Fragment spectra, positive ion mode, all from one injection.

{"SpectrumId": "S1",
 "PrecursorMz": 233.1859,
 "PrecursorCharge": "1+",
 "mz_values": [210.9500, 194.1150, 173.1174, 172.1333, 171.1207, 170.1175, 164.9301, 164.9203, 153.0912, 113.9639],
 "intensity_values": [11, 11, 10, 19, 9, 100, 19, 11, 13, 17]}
Ion formula C11H25N2O3+; adduct and structure open. This ion alone may not settle the call. tR 2.5 min.
Peaks: 170.1175 C9H16NO2+ (C2H9NO lost); 172.1333 C9H18NO2+ (C2H7NO lost); 173.1174 C9H17O3+ (C2H8N2 lost)

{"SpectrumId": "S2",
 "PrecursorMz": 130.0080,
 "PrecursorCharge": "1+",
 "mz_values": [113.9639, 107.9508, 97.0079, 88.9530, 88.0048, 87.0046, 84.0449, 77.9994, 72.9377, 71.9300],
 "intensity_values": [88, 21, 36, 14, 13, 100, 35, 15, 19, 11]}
No confident match or formula. tR 2.6 min.

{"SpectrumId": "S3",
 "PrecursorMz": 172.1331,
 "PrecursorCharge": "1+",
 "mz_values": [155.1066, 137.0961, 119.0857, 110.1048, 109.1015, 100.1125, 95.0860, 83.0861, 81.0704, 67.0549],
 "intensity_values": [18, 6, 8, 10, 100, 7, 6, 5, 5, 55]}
Ion C9H18NO2+, likely [M+NH4]+ of C9H14O2; structure open. tR 2.7 min.
Peaks: 67.0549 C5H7+; 81.0704 C6H9+ (C3H9NO2 lost); 83.0861 C6H11+ (C3H7NO2 lost); 95.0860 C7H11+ (C2H7NO2 lost); 109.1015 C8H13+ (CH5NO2 lost); 119.0857 C9H11+ (2 H2O + NH3 lost); 137.0961 C9H13O+ (H2O + NH3 lost); 155.1066 C9H15O2+ (NH3 lost)

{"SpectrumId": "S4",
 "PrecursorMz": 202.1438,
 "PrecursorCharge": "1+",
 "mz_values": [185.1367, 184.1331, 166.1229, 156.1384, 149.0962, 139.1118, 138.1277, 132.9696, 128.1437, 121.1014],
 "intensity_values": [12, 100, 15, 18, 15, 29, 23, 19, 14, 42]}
Ion formula C10H20NO3+; adduct and structure open. tR 2.9 min.
Peaks: 121.1014 C9H13+ (CH7NO3 lost); 128.1437 C8H18N+ (C2H2O3 lost); 138.1277 C9H16N+ (CH2O2 + H2O lost); 139.1118 C9H15O+ (CH5NO2 lost); 149.0962 C10H13O+ (2 H2O + NH3 lost); 156.1384 C9H18NO+ (CH2O2 lost); 166.1229 C10H16NO+ (2 H2O lost); 184.1331 C10H18NO2+ (H2O lost)

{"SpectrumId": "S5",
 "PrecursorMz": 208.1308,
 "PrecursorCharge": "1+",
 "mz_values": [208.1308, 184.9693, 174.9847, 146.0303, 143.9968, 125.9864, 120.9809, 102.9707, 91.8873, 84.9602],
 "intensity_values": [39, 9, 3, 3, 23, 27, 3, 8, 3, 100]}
No confident match or formula. tR 3.0 min.

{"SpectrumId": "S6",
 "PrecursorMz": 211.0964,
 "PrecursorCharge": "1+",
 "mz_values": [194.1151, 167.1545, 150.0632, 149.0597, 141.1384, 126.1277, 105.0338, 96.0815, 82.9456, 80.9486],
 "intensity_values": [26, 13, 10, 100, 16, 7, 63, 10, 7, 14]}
Ion C11H15O4+, likely [M+H]+ of C11H14O4; structure open. Class: Benzene and substituted derivatives. tR 3.2 min.
Peaks: 105.0338 C7H5O+; 149.0597 C9H9O2+ (C2H6O2 lost)
Possible structures for C11H14O4 [M+H]+ (probability): 2-(2-Hydroxyethoxy)ethyl benzoate, O=C(OCCOCCO)c1ccccc1, p=0.38; 2-(methoxymethoxy)ethyl benzoate, COCOCCOC(=O)c1ccccc1, p=0.17; none of these, p=0.45

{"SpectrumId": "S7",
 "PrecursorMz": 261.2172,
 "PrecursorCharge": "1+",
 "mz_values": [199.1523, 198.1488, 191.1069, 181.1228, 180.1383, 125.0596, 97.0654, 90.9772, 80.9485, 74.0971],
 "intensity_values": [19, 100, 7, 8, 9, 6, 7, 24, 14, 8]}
Ion formula C13H29N2O3+; adduct and structure open. This ion alone may not settle the call. tR 3.2 min.
Peaks: 74.0971 C4H12N+; 97.0654 C6H9O+; 125.0596 C7H9O2+; 180.1383 C11H18NO+ (C2H11NO2 lost); 198.1488 C11H20NO2+ (C2H9NO lost)

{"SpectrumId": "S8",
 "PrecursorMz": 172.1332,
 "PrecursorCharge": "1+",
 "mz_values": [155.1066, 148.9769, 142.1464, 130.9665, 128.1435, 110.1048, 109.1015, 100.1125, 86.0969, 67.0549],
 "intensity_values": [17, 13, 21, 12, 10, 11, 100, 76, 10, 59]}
Ion formula C9H18NO2+; adduct and structure open. tR 3.4 min.
Peaks: 67.0549 C5H7+; 109.1015 C8H13+ (CH5NO2 lost); 155.1066 C9H15O2+ (NH3 lost)

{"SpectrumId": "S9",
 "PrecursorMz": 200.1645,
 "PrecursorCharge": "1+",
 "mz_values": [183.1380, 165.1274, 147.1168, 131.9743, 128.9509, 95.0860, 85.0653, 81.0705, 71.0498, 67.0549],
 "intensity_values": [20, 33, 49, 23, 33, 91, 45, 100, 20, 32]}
Ion formula C11H22NO2+; adduct and structure open. tR 3.4 min.
Peaks: 67.0549 C5H7+; 71.0498 C4H7O+; 81.0705 C6H9+; 85.0653 C5H9O+; 95.0860 C7H11+; 147.1168 C11H15+ (2 H2O + NH3 lost); 165.1274 C11H17O+ (H2O + NH3 lost); 183.1380 C11H19O2+ (NH3 lost)

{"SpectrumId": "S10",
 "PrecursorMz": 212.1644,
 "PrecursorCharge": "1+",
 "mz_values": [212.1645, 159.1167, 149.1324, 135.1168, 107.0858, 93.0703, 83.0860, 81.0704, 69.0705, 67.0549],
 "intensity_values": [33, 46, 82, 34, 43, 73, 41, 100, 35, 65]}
Ion formula C12H22NO2+; adduct and structure open. tR 3.5 min.
Peaks: 67.0549 C5H7+; 69.0705 C5H9+; 81.0704 C6H9+; 83.0860 C6H11+; 93.0703 C7H9+; 107.0858 C8H11+; 135.1168 C10H15+ (C2H7NO2 lost); 149.1324 C11H17+ (CH5NO2 lost); 159.1167 C12H15+ (2 H2O + NH3 lost); 212.1645 C12H22NO2+ (precursor)

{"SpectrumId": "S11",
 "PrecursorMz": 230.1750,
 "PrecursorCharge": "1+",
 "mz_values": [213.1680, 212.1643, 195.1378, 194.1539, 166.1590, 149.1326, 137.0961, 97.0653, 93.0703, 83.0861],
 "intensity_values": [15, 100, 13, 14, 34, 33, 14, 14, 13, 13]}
Ion C12H24NO3+, likely [M+H]+ of C12H23NO3; structure open. Class: Fatty Acyls. tR 3.5 min.
Peaks: 83.0861 C6H11+; 93.0703 C7H9+; 97.0653 C6H9O+; 137.0961 C9H13O+ (C3H11NO2 lost); 149.1326 C11H17+ (CH7NO3 lost); 166.1590 C11H20N+ (CH2O2 + H2O lost); 194.1539 C12H20NO+ (2 H2O lost); 195.1378 C12H19O2+ (H2O + NH3 lost); 212.1643 C12H22NO2+ (H2O lost)
Possible structures for C12H23NO3 [M+H]+ (probability): 12-amino-12-oxododecanoic acid, NC(=O)CCCCCCCCCCC(=O)O (in silico), p=0.21; none of these, p=0.79

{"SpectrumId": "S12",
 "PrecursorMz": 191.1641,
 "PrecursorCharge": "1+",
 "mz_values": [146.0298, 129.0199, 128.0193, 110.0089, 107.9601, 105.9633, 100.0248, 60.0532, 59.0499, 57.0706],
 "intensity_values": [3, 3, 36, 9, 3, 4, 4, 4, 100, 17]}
Ion C10H23O3+, likely [M+H]+ of C10H22O3; structure open. Class: Organooxygen compounds. tR 3.6 min.
Peaks: 57.0706 C4H9+; 59.0499 C3H7O+
Possible structures for C10H22O3 [M+H]+ (probability): 1-(1-butoxypropan-2-yloxy)propan-2-ol, CCCCOCC(C)OCC(C)O, p=0.27; 2-(2-butoxypropoxy)propan-1-ol, CCCCOC(C)COC(C)CO, p=0.05; 3-(3-butoxypropoxy)propan-1-ol, CCCCOCCCOCCCO (in silico), p=0.03; 1-(2-butoxypropoxy)propan-2-ol, CCCCOC(C)COCC(C)O, p=0.03; none of these, p=0.62

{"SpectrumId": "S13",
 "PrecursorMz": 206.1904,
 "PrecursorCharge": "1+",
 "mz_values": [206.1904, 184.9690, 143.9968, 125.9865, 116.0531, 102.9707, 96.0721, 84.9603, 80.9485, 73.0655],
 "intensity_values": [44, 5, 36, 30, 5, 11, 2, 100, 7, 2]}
No annotation. tR 3.7 min.

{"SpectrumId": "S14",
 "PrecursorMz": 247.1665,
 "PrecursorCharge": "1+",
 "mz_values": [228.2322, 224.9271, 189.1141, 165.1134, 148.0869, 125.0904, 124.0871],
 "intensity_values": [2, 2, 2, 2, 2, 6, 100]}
Ion formula C12H19N6+; adduct and structure open. tR 3.8 min.
Peaks: 124.0871 C6H10N3+

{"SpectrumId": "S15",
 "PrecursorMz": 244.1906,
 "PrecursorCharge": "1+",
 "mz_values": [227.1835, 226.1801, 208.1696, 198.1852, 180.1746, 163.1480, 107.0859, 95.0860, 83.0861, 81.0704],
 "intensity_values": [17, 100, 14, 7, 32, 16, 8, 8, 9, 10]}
Ion C13H26NO3+, likely [M+H]+ of C13H25NO3; structure open. Class: Fatty Acyls. tR 3.8 min.
Peaks: 81.0704 C6H9+; 83.0861 C6H11+; 95.0860 C7H11+; 107.0859 C8H11+; 163.1480 C12H19+ (CH7NO3 lost); 180.1746 C12H22N+ (CH2O2 + H2O lost); 198.1852 C12H24NO+ (CH2O2 lost); 208.1696 C13H22NO+ (2 H2O lost); 226.1801 C13H24NO2+ (H2O lost)
Possible structures for C13H25NO3 [M+H]+ (probability): 13-amino-13-oxotridecanoic acid, NC(=O)CCCCCCCCCCCC(=O)O (in silico), p=0.21; none of these, p=0.79

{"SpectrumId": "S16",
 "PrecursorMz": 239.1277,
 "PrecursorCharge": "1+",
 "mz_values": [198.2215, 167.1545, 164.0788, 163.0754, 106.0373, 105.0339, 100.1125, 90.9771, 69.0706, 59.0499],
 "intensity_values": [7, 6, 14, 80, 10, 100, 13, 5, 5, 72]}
Ion C13H19O4+, likely [M+H]+ of C13H18O4; structure open. Class: Benzene and substituted derivatives. tR 3.9 min.
Peaks: 59.0499 C3H7O+; 69.0706 C5H9+; 105.0339 C7H5O+; 163.0754 C10H11O2+ (C3H8O2 lost)
Possible structures for C13H18O4 [M+H]+ (probability): 1-(1-hydroxypropan-2-yloxy)propan-2-yl benzoate, CC(CO)OCC(C)OC(=O)c1ccccc1, p=0.05; 3-(3-hydroxypropoxy)propyl benzoate, O=C(OCCCOCCCO)c1ccccc1, p=0.04; 1-(2-hydroxypropoxy)propan-2-yl benzoate, CC(O)COCC(C)OC(=O)c1ccccc1, p=0.03; none of these, p=0.88

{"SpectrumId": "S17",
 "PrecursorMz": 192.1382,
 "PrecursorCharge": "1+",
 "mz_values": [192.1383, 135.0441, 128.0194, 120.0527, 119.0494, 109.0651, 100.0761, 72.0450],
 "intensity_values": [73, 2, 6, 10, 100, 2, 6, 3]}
Ion formula C12H18NO+; adduct and structure open. Class: Benzene and substituted derivatives. tR 4.0 min.
Peaks: 100.0761 C5H10NO+ (C7H8 lost); 119.0494 C8H7O+ (C4H11N lost); 192.1383 C12H18NO+ (precursor)

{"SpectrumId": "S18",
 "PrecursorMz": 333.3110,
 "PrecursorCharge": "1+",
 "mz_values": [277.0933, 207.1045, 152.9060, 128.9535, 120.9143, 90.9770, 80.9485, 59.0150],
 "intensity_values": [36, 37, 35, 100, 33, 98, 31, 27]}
Unknown. tR 4.0 min.

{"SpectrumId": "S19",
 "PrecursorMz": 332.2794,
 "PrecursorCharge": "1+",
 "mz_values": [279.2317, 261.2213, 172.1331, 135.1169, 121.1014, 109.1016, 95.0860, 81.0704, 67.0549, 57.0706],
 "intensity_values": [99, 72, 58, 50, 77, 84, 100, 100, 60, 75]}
Ion formula C18H38NO4+; adduct and structure open. tR 4.1 min.
Peaks: 57.0706 C4H9+; 67.0549 C5H7+; 81.0704 C6H9+; 95.0860 C7H11+; 109.1016 C8H13+; 121.1014 C9H13+; 135.1169 C10H15+; 172.1331 C9H18NO2+; 261.2213 C18H29O+ (H9NO3 lost)

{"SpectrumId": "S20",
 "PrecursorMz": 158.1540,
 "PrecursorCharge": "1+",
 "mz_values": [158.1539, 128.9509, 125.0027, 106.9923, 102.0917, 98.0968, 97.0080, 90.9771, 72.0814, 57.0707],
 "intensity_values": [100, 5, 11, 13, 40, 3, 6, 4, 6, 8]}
Ion formula C9H20NO+; adduct and structure open. tR 4.1 min.
Peaks: 57.0707 C4H9+; 72.0814 C4H10N+ (C5H10O lost); 98.0968 C6H12N+ (C3H8O lost); 102.0917 C5H12NO+ (C4H8 lost); 158.1539 C9H20NO+ (precursor)

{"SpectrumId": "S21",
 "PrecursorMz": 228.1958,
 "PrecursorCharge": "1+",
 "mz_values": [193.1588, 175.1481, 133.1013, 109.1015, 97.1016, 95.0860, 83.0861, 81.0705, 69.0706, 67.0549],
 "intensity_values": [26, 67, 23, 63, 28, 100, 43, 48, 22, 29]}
Ion formula C13H26NO2+; adduct and structure open. Class: Fatty Acyls. tR 4.2 min.
Peaks: 67.0549 C5H7+; 69.0706 C5H9+; 81.0705 C6H9+; 83.0861 C6H11+; 95.0860 C7H11+; 97.1016 C7H13+; 109.1015 C8H13+; 133.1013 C10H13+ (C3H13NO2 lost); 175.1481 C13H19+ (2 H2O + NH3 lost); 193.1588 C13H21O+ (H2O + NH3 lost)

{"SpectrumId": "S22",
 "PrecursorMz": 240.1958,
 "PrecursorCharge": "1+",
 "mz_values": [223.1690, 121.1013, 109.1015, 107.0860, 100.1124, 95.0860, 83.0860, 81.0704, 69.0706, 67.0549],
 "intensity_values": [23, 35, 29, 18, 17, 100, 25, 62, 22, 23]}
Ion formula C14H26NO2+; adduct and structure open. tR 4.2 min.
Peaks: 67.0549 C5H7+; 69.0706 C5H9+; 81.0704 C6H9+; 83.0860 C6H11+; 95.0860 C7H11+; 107.0860 C8H11+; 109.1015 C8H13+; 121.1013 C9H13+; 223.1690 C14H23O2+ (NH3 lost)

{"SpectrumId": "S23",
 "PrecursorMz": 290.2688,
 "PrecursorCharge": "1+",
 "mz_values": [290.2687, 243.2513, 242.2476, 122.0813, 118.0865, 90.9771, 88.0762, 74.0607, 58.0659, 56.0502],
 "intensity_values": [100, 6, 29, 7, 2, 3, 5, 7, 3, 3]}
Ion C16H36NO3+, likely [M+H]+ of C16H35NO3; structure open. Class: Organonitrogen compounds. tR 4.3 min.
Peaks: 56.0502 C3H6N+; 58.0659 C3H8N+; 74.0607 C3H8NO+; 88.0762 C4H10NO+; 118.0865 C5H12NO2+; 122.0813 C4H12NO3+; 242.2476 C15H32NO+ (CH4O2 lost); 290.2687 C16H36NO3+ (precursor)
Possible structures for C16H35NO3 [M+H]+ (probability): N,N-bis(2-hydroxyethyl)dodecan-1-amine oxide, CCCCCCCCCCCC[N+]([O-])(CCO)CCO, p=0.49; none of these, p=0.51

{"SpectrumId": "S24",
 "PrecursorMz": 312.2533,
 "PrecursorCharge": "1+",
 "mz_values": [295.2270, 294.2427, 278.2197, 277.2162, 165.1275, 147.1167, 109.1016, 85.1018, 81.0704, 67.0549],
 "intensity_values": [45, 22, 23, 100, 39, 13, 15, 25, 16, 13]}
Ion formula C18H34NO3+; adduct and structure open. tR 4.4 min.
Peaks: 67.0549 C5H7+; 81.0704 C6H9+; 85.1018 C6H13+; 109.1016 C8H13+; 147.1167 C11H15+; 165.1275 C11H17O+; 277.2162 C18H29O2+ (H2O + NH3 lost); 294.2427 C18H32NO2+ (H2O lost); 295.2270 C18H31O3+ (NH3 lost)

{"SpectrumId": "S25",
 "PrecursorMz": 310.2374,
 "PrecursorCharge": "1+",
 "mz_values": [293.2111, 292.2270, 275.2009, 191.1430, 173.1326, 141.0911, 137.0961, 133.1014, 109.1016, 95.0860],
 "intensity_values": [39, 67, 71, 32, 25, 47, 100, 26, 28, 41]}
Ion formula C18H32NO3+; adduct and structure open. tR 4.4 min.
Peaks: 95.0860 C7H11+; 109.1016 C8H13+; 133.1014 C10H13+; 137.0961 C9H13O+; 141.0911 C8H13O2+; 191.1430 C13H19O+; 275.2009 C18H27O2+ (H2O + NH3 lost); 292.2270 C18H30NO2+ (H2O lost); 293.2111 C18H29O3+ (NH3 lost)

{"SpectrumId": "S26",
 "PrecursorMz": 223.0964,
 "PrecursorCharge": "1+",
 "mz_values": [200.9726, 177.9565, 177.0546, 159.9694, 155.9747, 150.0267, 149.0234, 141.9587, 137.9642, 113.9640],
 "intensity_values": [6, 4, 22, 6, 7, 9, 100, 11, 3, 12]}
C12H14O4, seen as [M+H]+; assigned to Diethyl phthalate, CCOC(=O)c1ccccc1C(=O)OCC. Class: Benzene and substituted derivatives. tR 4.4 min.
Peaks: 149.0234 C8H5O3+ (C4H10O lost); 177.0546 C10H9O3+ (C2H6O lost)
Possible structures for C12H14O4 [M+H]+ (probability): Diethyl phthalate, CCOC(=O)c1ccccc1C(=O)OCC, p=0.95; none of these, p=0.05

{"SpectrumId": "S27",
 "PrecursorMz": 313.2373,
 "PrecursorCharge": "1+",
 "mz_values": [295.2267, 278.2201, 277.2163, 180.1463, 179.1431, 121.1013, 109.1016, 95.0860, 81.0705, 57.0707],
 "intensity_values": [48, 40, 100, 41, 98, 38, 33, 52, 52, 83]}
Ion formula C18H33O4+; adduct and structure open. tR 4.5 min.
Peaks: 57.0707 C4H9+; 81.0705 C6H9+; 95.0860 C7H11+; 109.1016 C8H13+; 121.1013 C9H13+; 179.1431 C12H19O+; 277.2163 C18H29O2+ (2 H2O lost); 295.2267 C18H31O3+ (H2O lost)

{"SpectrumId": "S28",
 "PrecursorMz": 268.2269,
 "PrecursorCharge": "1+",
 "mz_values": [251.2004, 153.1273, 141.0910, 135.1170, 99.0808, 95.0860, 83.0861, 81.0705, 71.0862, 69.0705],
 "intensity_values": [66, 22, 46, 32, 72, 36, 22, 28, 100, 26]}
Ion formula C16H30NO2+; adduct and structure open. tR 4.7 min.
Peaks: 69.0705 C5H9+; 71.0862 C5H11+; 81.0705 C6H9+; 83.0861 C6H11+; 95.0860 C7H11+; 99.0808 C6H11O+; 135.1170 C10H15+; 141.0910 C8H13O2+; 153.1273 C10H17O+; 251.2004 C16H27O2+ (NH3 lost)

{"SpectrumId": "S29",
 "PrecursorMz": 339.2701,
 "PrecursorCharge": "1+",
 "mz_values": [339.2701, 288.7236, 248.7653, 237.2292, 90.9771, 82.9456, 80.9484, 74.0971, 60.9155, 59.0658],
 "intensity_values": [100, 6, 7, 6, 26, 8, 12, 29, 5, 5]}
Not annotated. tR 4.7 min.

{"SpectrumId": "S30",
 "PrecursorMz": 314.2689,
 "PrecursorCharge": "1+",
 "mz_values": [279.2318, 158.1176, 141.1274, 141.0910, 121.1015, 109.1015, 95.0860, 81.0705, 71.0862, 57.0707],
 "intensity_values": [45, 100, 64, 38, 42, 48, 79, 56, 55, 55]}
Ion formula C18H36NO3+; adduct and structure open. tR 4.7 min.
Peaks: 57.0707 C4H9+; 71.0862 C5H11+; 81.0705 C6H9+; 95.0860 C7H11+; 109.1015 C8H13+; 121.1015 C9H13+; 141.0910 C8H13O2+; 141.1274 C9H17O+; 158.1176 C8H16NO2+; 279.2318 C18H31O2+ (H2O + NH3 lost)

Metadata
Mass spectrometer: Q Exactive
Study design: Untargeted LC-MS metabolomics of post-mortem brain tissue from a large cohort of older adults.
Sample metadata: run type: blank
Dataset: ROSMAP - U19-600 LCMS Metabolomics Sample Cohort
